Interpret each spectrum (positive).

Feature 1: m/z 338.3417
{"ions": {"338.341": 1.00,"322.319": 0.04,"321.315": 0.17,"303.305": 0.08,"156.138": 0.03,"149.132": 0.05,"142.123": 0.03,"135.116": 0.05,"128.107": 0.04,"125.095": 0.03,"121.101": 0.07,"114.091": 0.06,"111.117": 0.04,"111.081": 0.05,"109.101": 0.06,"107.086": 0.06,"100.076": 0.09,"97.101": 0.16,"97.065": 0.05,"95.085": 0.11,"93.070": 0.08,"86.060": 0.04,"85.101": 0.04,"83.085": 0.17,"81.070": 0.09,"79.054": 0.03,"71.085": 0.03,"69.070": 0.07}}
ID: Fragment formulas: 321.315 C22H41O+, 97.101 C7H13+, 83.085 C6H11+. Composition C22H44NO+; not identified further. Likely class: Fatty Acyls. Retention time: 18.9 min.

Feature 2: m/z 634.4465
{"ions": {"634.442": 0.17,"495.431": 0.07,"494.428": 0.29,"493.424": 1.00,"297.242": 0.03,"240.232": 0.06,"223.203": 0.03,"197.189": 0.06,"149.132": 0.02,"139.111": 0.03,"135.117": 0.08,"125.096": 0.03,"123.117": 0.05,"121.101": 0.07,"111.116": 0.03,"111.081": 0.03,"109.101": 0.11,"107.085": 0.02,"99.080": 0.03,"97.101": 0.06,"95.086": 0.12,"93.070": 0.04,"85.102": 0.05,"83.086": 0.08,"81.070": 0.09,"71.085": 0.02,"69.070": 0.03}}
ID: Level 3: PE 28:1 | C33H64NO8P | [M+H]+. Only the total of carbons and double bonds is known. Retention time: 19.8 min.

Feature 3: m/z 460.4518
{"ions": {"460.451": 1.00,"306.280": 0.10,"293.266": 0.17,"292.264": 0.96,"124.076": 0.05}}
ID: Composition C31H58NO+; not identified further. Retention time: 20.7 min.
Candidates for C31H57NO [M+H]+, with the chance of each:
N,N-didodecyl-2-methoxyaniline, CCCCCCCCCCCCN(CCCCCCCCCCCC)c1ccccc1OC 22%
2-(didodecylamino)-4-methylphenol, CCCCCCCCCCCCN(CCCCCCCCCCCC)c1cc(C)ccc1O 5%
something else 73%

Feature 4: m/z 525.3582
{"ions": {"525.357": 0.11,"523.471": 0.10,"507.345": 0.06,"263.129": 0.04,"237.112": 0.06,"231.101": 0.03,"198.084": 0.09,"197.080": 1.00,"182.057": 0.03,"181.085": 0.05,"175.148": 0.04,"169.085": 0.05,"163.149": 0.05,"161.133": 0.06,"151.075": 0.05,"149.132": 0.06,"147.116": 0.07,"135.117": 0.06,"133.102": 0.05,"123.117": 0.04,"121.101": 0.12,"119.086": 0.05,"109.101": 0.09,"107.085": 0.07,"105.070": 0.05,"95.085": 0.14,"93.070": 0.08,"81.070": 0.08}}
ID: Tentative composition C33H49O5+. Another ion of the same compound would help confirm this. Retention time: 18.3 min.

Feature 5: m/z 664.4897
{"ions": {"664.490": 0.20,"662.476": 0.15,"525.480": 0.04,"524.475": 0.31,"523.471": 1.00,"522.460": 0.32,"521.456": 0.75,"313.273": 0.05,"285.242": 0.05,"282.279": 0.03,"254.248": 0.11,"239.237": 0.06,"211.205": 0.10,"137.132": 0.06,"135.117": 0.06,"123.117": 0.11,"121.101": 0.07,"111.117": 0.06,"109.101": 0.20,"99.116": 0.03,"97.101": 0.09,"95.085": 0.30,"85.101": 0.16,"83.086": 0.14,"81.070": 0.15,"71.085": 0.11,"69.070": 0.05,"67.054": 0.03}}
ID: Fragment formulas: 523.471 C33H63O4+, 521.456 C33H61O4+, 109.101 C8H13+, 95.085 C7H11+. [M+H]+ of PE 30:0, C35H70NO8P (rule-based lipid annotation). Only the total of carbons and double bonds is known. Retention time: 17.5 min.

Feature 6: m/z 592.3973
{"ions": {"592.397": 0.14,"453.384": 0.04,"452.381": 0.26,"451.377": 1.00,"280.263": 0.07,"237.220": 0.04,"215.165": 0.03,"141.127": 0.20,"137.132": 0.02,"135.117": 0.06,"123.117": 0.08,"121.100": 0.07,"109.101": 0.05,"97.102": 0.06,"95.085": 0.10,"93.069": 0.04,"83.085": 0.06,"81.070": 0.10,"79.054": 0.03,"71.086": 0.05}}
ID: Fragments are those of a phosphatidylethanolamine. Mass fits PE 25:1, C30H58NO8P, as [M+H]+. Sum composition; the individual chains are not resolved. Retention time: 16.6 min.

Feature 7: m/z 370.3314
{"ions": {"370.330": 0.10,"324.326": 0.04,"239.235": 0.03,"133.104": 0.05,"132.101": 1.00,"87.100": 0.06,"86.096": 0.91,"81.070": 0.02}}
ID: C22H44NO3+; most likely C22H43NO3 as [M+H]+. No structure assigned. Likely class: Carboxylic acids and derivatives. Retention time: 16.8 min.
Candidates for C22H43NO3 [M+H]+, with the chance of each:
Leu-C16:0, CCCCCCCCCCCCCCCC(=O)NC(CC(C)C)C(=O)O 30%
N-Palmitoyl isoleucine, CCCCCCCCCCCCCCCC(=O)NC(C(=O)O)C(C)CC 9%
something else 61%

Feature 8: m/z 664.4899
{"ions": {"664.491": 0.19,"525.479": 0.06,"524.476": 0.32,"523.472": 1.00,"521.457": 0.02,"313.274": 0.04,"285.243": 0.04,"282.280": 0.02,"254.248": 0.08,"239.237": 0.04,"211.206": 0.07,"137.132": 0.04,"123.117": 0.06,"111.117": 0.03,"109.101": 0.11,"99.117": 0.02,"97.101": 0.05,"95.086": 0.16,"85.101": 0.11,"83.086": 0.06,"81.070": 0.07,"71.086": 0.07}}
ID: Assigned ions: 523.472 C33H63O4+, 95.086 C7H11+. PE 30:0, C35H70NO8P, [M+H]+; phosphatidylethanolamine by its class-specific fragments. Sum composition; the individual chains are not resolved. Retention time: 18.6 min.

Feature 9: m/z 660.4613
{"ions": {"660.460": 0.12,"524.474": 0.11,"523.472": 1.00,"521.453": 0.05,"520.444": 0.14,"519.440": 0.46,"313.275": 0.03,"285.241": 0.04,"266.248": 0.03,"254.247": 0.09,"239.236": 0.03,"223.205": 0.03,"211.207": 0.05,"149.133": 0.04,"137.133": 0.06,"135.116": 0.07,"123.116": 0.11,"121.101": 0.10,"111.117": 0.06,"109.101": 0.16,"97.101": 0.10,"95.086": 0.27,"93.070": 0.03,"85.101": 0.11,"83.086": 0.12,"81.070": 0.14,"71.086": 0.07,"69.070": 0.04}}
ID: [M+H]+ of PE 30:2, C35H66NO8P (rule-based lipid annotation). Retention time: 20.1 min.

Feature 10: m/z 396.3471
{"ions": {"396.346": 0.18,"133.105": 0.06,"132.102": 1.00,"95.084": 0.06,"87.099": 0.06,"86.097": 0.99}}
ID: [M+H]+ of FA 18:1 amide of leucine, C24H45NO3; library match, given at the level the spectrum supports. Double-bond position and branching are not determined. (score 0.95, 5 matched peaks). Retention time: 17.0 min.

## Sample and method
Organisms in the study include: Burkholderia thailandensis E264, Vibrio coralliilyticus, Pseudoalteromonas
Instrument: impact II
Material: bacterial culture from coral isolate
Extract: dried (lyophilized) material
MassIVE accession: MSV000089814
